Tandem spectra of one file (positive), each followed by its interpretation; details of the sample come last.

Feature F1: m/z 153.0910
67.055 16 C5H7+
69.071 17 C5H9+
79.055 54 C6H7+
81.071 18 C6H9+
83.050 18 C5H7O+
91.055 22 C7H7+
93.034 22 C6H5O+
93.071 100 C7H9+
95.050 89 C6H7O+
95.086 26 C7H11+
97.065 26 C6H9O+
107.050 50 C7H7O+
107.086 84 C8H11+
109.065 23 C7H9O+
109.102 31 C8H13+
111.045 39 C6H7O2+
111.081 69 C7H11O+
125.060 38 C7H9O2+
125.097 24 C8H13O+
135.081 62 C9H11O+
135.117 28
153.091 61 C9H13O2+ precursor
Assignment: Composition C9H13O2+; not identified further. Confidence 1.00. Retention time: 623 s.

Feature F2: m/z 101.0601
55.019 2 C3H3O+
55.055 92 C4H7+
59.050 31 C3H7O+
83.050 100 C5H7O+
101.060 41 C5H9O2+ precursor
Assignment: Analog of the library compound (Cc1cc(O)c(C)o1); mass difference -12.0000, -C. 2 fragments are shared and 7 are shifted. Ion C5H9O2+, neutral C5H8O2. The link is tentative. Retention time: 615 s.

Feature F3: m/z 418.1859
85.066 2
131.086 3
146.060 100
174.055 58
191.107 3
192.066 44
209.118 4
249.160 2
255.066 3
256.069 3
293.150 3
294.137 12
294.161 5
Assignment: Unassigned. Retention time: 611 s.

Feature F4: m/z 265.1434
95.050 48 C6H7O+
95.086 54 C7H11+
105.070 57 C8H9+
111.045 44
119.086 58 C9H11+
120.081 67
121.065 43 C8H9O+
131.086 43 C10H11+
135.081 100 C9H11O+
145.102 43 C11H13+
159.081 52 C11H11O+
159.117 68 C12H15+
161.097 53 C11H13O+
165.091 51
173.133 54 C13H17+
175.076 96
175.112 59
187.112 70 C13H15O+
201.128 83 C14H17O+
203.107 60
229.123 51 C15H17O2+
247.133 58 C15H19O3+
Assignment: Formula C15H22O5, ion [M+H-H2O]+. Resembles artemisinin (CC1CCC2C(C)C(=O)OC3OC4(C)CCC1C32OO4) but not peak for peak; possibly an isomer. (Prenol lipids). Retention time: 613 s.

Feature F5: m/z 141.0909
55.055 6 C4H7+
57.034 8 C3H5O+
57.071 7 C4H9+
67.055 27 C5H7+
71.050 12 C4H7O+
79.055 14 C6H7+
81.034 6 C5H5O+
81.071 71 C6H9+
83.050 6 C5H7O+
83.086 5 C6H11+
85.029 10 C4H5O2+
93.071 6 C7H9+
95.050 22 C6H7O+
95.086 100 C7H11+
97.065 38 C6H9O+
99.045 8 C5H7O2+
99.081 16 C6H11O+
105.070 5 C8H9+
123.045 6
123.081 40 C8H11O+
123.117 11
141.091 22 C8H13O2+ precursor
Assignment: Composition C8H13O2+; not identified further. Confidence 1.00. Retention time: 614 s.

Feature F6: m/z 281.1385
69.071 21 C5H9+
95.086 30 C7H11+
123.045 25 C7H7O2+
123.081 29 C8H11O+
134.097 14
139.076 13 C8H11O2+
141.055 15 C7H9O3+
157.102 16 C12H13+
161.060 11 C10H9O2+
171.117 21 C13H15+
175.112 17 C12H15O+
185.097 18 C13H13O+
189.128 24 C13H17O+
199.112 36 C14H15O+
203.107 32 C13H15O2+
207.066 45 C11H11O4+
217.123 72 C14H17O2+
227.108 21 C15H15O2+
235.133 12
245.118 100 C15H17O3+
263.128 40 C15H19O4+
281.138 25 C15H21O5+ precursor
Assignment: Composition C15H21O5+; not identified further. Confidence 1.00. Retention time: 617 s.

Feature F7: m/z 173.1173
57.071 42 C4H9+
67.055 30 C5H7+
69.071 11 C5H9+
71.050 45 C4H7O+
81.071 35 C6H9+
83.086 13 C6H11+
85.066 45 C5H9O+
95.050 13 C6H7O+
95.086 62 C7H11+
97.065 18 C6H9O+
99.045 61 C5H7O2+
109.066 12 C7H9O+
109.102 55 C8H13+
113.060 45 C6H9O2+
115.076 10 C6H11O2+
119.086 10 C9H11+
127.076 18 C7H11O2+
127.112 11 C8H15O+
137.097 19 C9H13O+
146.060 46
155.071 11
155.107 100 C9H15O2+
Assignment: Likely formula C9H16O3 ([M+H]+, ion C9H17O3+). Confidence 0.92. Retention time: 623 s.

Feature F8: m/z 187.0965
67.055 5 C5H7+
79.055 11 C6H7+
81.071 27 C6H9+
85.066 2
95.086 37 C7H11+
105.071 10 C8H9+
109.065 6 C7H9O+
109.102 8 C8H13+
123.081 100 C8H11O+
123.117 6
127.076 2
141.091 17 C8H13O2+
151.076 23 C9H11O2+
169.087 9 C9H13O3+
187.097 7 C9H15O4+ precursor
Assignment: Composition C9H15O4+; not identified further. Confidence 1.00. Retention time: 614 s.

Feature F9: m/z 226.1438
67.055 12 C5H7+
71.050 12 C4H7O+
76.040 23 C2H6NO2+
85.065 100 C5H9O+
107.086 21 C8H11+
109.102 68 C8H13+
111.045 14 C6H7O2+
119.086 17 C9H11+
121.102 48 C9H13+
123.117 25 C9H15+
131.086 48 C10H11+
133.102 12 C10H13+
145.102 28 C11H13+
149.096 54 C10H13O+
151.112 14 C10H15O+
163.112 39 C11H15O+
165.091 12 C10H13O2+
167.107 41 C10H15O2+
180.138 13 C11H18NO+
191.107 87 C12H15O2+
209.118 65 C12H17O3+
226.143 12 C12H20NO3+ precursor
Assignment: Composition C12H20NO3+; not identified further. Confidence 0.99. Retention time: 619 s.

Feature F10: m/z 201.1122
67.055 10 C5H7+
71.050 13 C4H7O+
81.071 12 C6H9+
93.071 16 C7H9+
95.050 10 C6H7O+
95.086 47 C7H11+
97.065 18 C6H9O+
101.060 13 C5H9O2+
109.065 12 C7H9O+
109.102 33 C8H13+
111.045 11 C6H7O2+
115.076 9 C6H11O2+
119.086 20 C9H11+
121.102 10 C9H13+
123.081 31 C8H11O+
127.076 14 C7H11O2+
137.096 75 C9H13O+
139.076 25 C8H11O2+
147.081 16 C10H11O+
155.107 27 C9H15O2+
165.091 100 C10H13O2+
183.102 29 C10H15O3+
Assignment: Composition C10H17O4+; not identified further. Confidence 1.00. Retention time: 607 s.

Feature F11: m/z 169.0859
67.055 6 C5H7+
69.034 17 C4H5O+
79.055 5 C6H7+
81.071 25 C6H9+
85.066 10 C5H9O+
93.034 4 C6H5O+
93.071 7 C7H9+
95.086 12 C7H11+
99.081 15 C6H11O+
107.086 25 C8H11+
109.065 74 C7H9O+
109.102 12
111.045 100 C6H7O2+
123.081 57 C8H11O+
123.117 15
125.060 6 C7H9O2+
127.076 59 C7H11O2+
133.102 5
141.092 5 C8H13O2+
151.076 24 C9H11O2+
151.112 8
169.087 76 C9H13O3+ precursor
Assignment: Composition C9H13O3+; not identified further. Confidence 1.00. Retention time: 610 s.

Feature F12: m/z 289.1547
86.097 6 C5H12N+
88.040 9 C3H6NO2+
98.097 47 C6H12N+
116.071 13 C5H10NO2+
116.107 24 C6H14NO+
130.066 16 C9H8N+
144.102 66 C7H14NO2+
146.060 14 C9H8NO+
157.076 10 C10H9N2+
158.060 9 C10H8NO+
186.128 100 C13H16N+
193.123 10 C12H17O2+
203.082 17 C11H11N2O2+
211.133 9 C12H19O3+
225.066 23
225.139 8 C15H17N2+
235.144 8
243.150 86 C15H19N2O+
244.098 7 C14H14NO3+
271.073 19
271.144 37 C16H19N2O2+
289.155 13 C16H21N2O3+ precursor
Assignment: Likely formula C16H20N2O3 ([M+H]+, ion C16H21N2O3+). Confidence 0.97. Retention time: 617 s.
Chance of each structure for C16H20N2O3 [M+H]+: CCC(C)C(NCC(=O)c1c[nH]c2ccccc12)C(=O)O (in silico), p=15%; none of these, p=85%

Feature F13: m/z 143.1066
55.019 5 C3H3O+
55.055 65 C4H7+
57.071 2
59.050 4
67.055 9 C5H7+
69.034 8 C4H5O+
69.071 21 C5H9+
71.050 5 C4H7O+
79.055 10 C6H7+
81.071 15 C6H9+
83.050 7 C5H7O+
83.086 56 C6H11+
84.960 4
85.029 5 C4H5O2+
85.066 6 C5H9O+
97.066 17 C6H9O+
97.102 100 C7H13+
107.086 17 C8H11+
125.060 6
125.071 4
125.097 39 C8H13O+
143.107 7 C8H15O2+ precursor
Assignment: Likely formula C8H14O2 ([M+H]+, ion C8H15O2+). Confidence 0.83. Retention time: 621 s.

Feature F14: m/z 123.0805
53.039 2 C4H5+
55.055 2 C4H7+
57.071 2 C4H9+
67.055 20 C5H7+
77.039 2 C6H5+
79.019 2 C5H3O+
79.055 33 C6H7+
81.034 2
81.071 43 C6H9+
86.993 1
93.070 3 C7H9+
95.050 29 C6H7O+
95.086 20 C7H11+
96.045 1
105.004 1
105.034 6
105.045 3
105.071 2 C8H9+
108.057 1
123.081 100 C8H11O+ precursor
Assignment: Composition C8H11O+; not identified further. Confidence 1.00. Retention time: 622 s.

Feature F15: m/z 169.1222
67.055 18 C5H7+
69.034 7 C4H5O+
71.050 12 C4H7O+
79.055 9 C6H7+
81.071 63 C6H9+
85.066 16 C5H9O+
91.055 7 C7H7+
93.071 12 C7H9+
95.050 7 C6H7O+
95.086 20 C7H11+
105.070 9 C8H9+
107.086 36 C8H11+
109.065 100 C7H9O+
109.102 27 C8H13+
111.045 49 C6H7O2+
123.081 58 C8H11O+
123.117 20 C9H15+
127.076 18 C7H11O2+
133.102 16 C10H13+
151.076 18
151.112 17 C10H15O+
169.123 9 C10H17O2+ precursor
Assignment: Composition C10H17O2+; not identified further. Confidence 1.00. Retention time: 626 s.

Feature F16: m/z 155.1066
55.055 4 C4H7+
67.055 38 C5H7+
69.071 4 C5H9+
71.050 6 C4H7O+
79.055 6 C6H7+
81.071 39 C6H9+
85.065 7 C5H9O+
91.055 7 C7H7+
93.071 14 C7H9+
95.050 13 C6H7O+
95.086 100 C7H11+
97.065 59 C6H9O+
99.045 5 C5H7O2+
109.065 25 C7H9O+
109.102 75 C8H13+
111.045 5 C6H7O2+
111.081 4 C7H11O+
113.060 5 C6H9O2+
119.086 7 C9H11+
137.060 16
137.096 29 C9H13O+
155.107 11 C9H15O2+ precursor
Assignment: Likely formula C9H14O2 ([M+H]+, ion C9H15O2+). Confidence 0.87. Retention time: 614 s.

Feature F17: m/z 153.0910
67.055 16 C5H7+
79.055 100 C6H7+
81.071 18 C6H9+
83.050 27 C5H7O+
91.055 15 C7H7+
93.034 23 C6H5O+
93.071 71 C7H9+
95.050 81 C6H7O+
95.086 25 C7H11+
97.029 16 C5H5O2+
97.066 19 C6H9O+
107.050 90 C7H7O+
107.086 68 C8H11+
109.065 23 C7H9O+
109.102 24 C8H13+
111.045 39 C6H7O2+
111.081 50 C7H11O+
125.060 37 C7H9O2+
125.097 25 C8H13O+
135.081 35 C9H11O+
135.117 21
153.091 52 C9H13O2+ precursor
Assignment: Composition C9H13O2+; not identified further. Confidence 1.00. Retention time: 607 s.

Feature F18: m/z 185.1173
57.034 21
69.071 8 C5H9+
71.050 11 C4H7O+
79.055 12 C6H7+
81.071 8 C6H9+
93.071 32 C7H9+
95.086 7 C7H11+
97.065 18 C6H9O+
105.070 7 C8H9+
107.086 40 C8H11+
109.065 6 C7H9O+
111.081 12 C7H11O+
121.102 52 C9H13+
123.081 8 C8H11O+
125.060 13 C7H9O2+
125.080 12
125.096 8 C8H13O+
139.076 10 C8H11O2+
139.112 39 C9H15O+
149.096 43 C10H13O+
167.107 100 C10H15O2+
185.118 12 C10H17O3+ precursor
Assignment: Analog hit: Loliolide | CC1(C)CC(O)CC2(C)OC(=O)C=C12 | [M+H]+ | delta -12.0000 | -C. (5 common, 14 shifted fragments) So [M+H]+ of C10H16O3. The formula is firmer than the structure. Retention time: 605 s.

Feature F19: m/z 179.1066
57.071 2
59.050 4
91.055 15 C7H7+
93.071 2
95.086 3
105.070 7 C8H9+
117.070 6 C9H9+
119.086 100 C9H11+
120.089 2
121.065 3
133.065 2
133.102 33 C10H13+
137.060 10 C8H9O2+
137.096 17 C9H13O+
143.086 2
161.096 27 C11H13O+
161.133 3
179.107 47 C11H15O2+ precursor
Assignment: Composition C11H15O2+; not identified further. Confidence 1.00. Retention time: 621 s.

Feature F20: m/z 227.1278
81.071 4 C6H9+
86.097 4
93.071 3 C7H9+
95.050 3
107.086 4 C8H11+
109.065 5 C7H9O+
119.086 6 C9H11+
121.102 100 C9H13+
123.081 4 C8H11O+
131.086 4 C10H11+
133.102 4
135.117 5 C10H15+
145.102 5 C11H13+
149.096 8 C10H13O+
153.092 3
163.112 24 C11H15O+
167.107 6 C10H15O2+
169.086 3
181.123 11 C11H17O2+
191.107 24 C12H15O2+
209.118 8 C12H17O3+
227.129 4 C12H19O4+ precursor
Assignment: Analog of 2-Methyl-3-methoxy-4-phenylbutyric acid (COC(Cc1ccccc1)C(C)C(=O)O); mass difference +18.0106, +H2O. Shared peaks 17, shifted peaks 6. Ion formula C12H19O4+. The scaffold is a hypothesis. Retention time: 605 s.

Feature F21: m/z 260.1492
119.086 20 C9H11+
121.102 4
125.060 2
133.102 4 C10H13+
137.096 6 C9H13O+
147.081 4 C10H11O+
161.096 20 C11H13O+
163.112 2
165.091 52 C10H13O2+
179.107 100 C11H15O2+
180.111 3
183.102 6 C10H15O3+
189.092 16 C12H13O2+
197.118 4 C11H17O3+
207.102 26 C12H15O3+
225.113 30 C12H17O4+
242.175 2
243.123 2
Assignment: Composition C12H22NO5+; not identified further. Confidence 1.00. Retention time: 622 s.

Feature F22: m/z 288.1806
62.061 76 C2H8NO+
103.055 25 C8H7+
107.050 18 C7H7O+
109.102 8 C8H13+
111.045 14 C6H7O2+
116.071 8 C5H10NO2+
131.050 43 C9H7O+
140.035 28 C6H6NO3+
144.102 9 C7H14NO2+
145.101 7 C11H13+
153.128 9 C10H17O+
163.112 19 C11H15O+
174.076 7 C7H12NO4+
181.123 20 C11H17O2+
186.128 12 C13H16N+
191.107 18 C12H15O2+
224.165 10 C13H22NO2+
227.128 11 C12H19O4+
243.150 10
252.160 100 C14H22NO3+
253.142 15
270.171 75 C14H24NO4+
Assignment: Likely formula C14H25NO5 ([M+H]+, ion C14H26NO5+). Confidence 0.75. Retention time: 620 s.
Chance of each structure for C14H25NO5 [M+H]+: O=C(O)CCCCCCCC(=O)CCC(=O)NCCO, p=16%; none of these, p=84%

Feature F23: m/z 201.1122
57.071 12
67.055 7 C5H7+
71.050 13
81.071 4 C6H9+
83.086 3
85.066 12 C5H9O+
93.071 7 C7H9+
95.050 5 C6H7O+
95.086 43 C7H11+
97.065 38 C6H9O+
99.045 23 C5H7O2+
101.060 4 C5H9O2+
109.102 23
113.060 11 C6H9O2+
115.076 6 C6H11O2+
119.086 7 C9H11+
123.081 13 C8H11O+
137.096 23 C9H13O+
147.081 5 C10H11O+
155.107 100 C9H15O2+
165.091 10 C10H13O2+
183.102 9 C10H15O3+
Assignment: Level 3: related to the [M+H-H2O]+ ion of Sebacic acid, O=C(O)CCCCCCCCC(=O)O, with +O (+15.9949 Da). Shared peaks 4, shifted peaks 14. Ion formula C10H17O4+. The formula is firmer than the structure. Retention time: 623 s.

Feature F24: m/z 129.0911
55.019 7 C3H3O+
55.055 69 C4H7+
57.034 5 C3H5O+
57.071 4 C4H9+
59.050 12 C3H7O+
67.055 3
69.034 4
69.071 80 C5H9+
71.050 67 C4H7O+
73.066 8 C4H9O+
83.050 19 C5H7O+
83.086 100 C6H11+
84.045 14
85.066 3
87.045 3
87.081 4
93.071 9 C7H9+
101.060 7 C5H9O2+
111.045 15
111.081 42 C7H11O+
111.117 3
129.092 16 C7H13O2+ precursor
Assignment: Likely formula C7H12O2 ([M+H]+, ion C7H13O2+). Confidence 0.91. Retention time: 615 s.

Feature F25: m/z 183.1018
67.055 24 C5H7+
79.055 20 C6H7+
81.071 34 C6H9+
91.055 22 C7H7+
93.071 51 C7H9+
95.050 20 C6H7O+
95.086 100 C7H11+
97.065 18 C6H9O+
105.034 34 C7H5O+
105.071 19 C8H9+
109.065 27 C7H9O+
109.102 42 C8H13+
113.964 27
119.086 56 C9H11+
121.102 28 C9H13+
123.045 75 C7H7O2+
123.081 93 C8H11O+
137.060 25 C8H9O2+
137.096 77 C9H13O+
147.081 24 C10H11O+
165.092 51 C10H13O2+
183.102 36 C10H15O3+ precursor
Assignment: Composition C10H15O3+; not identified further. Confidence 1.00. Retention time: 624 s.

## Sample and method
Organism or sample type: Mus musculus
MS platform: Q-Exactive
Study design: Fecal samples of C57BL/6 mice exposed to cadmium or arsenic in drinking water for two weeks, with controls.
This injection: strain: C57BL/6; time: 2 weeks exposure; medium: drinking water; method: nanoLC Q-Exactive positive DDA; material: feces
Data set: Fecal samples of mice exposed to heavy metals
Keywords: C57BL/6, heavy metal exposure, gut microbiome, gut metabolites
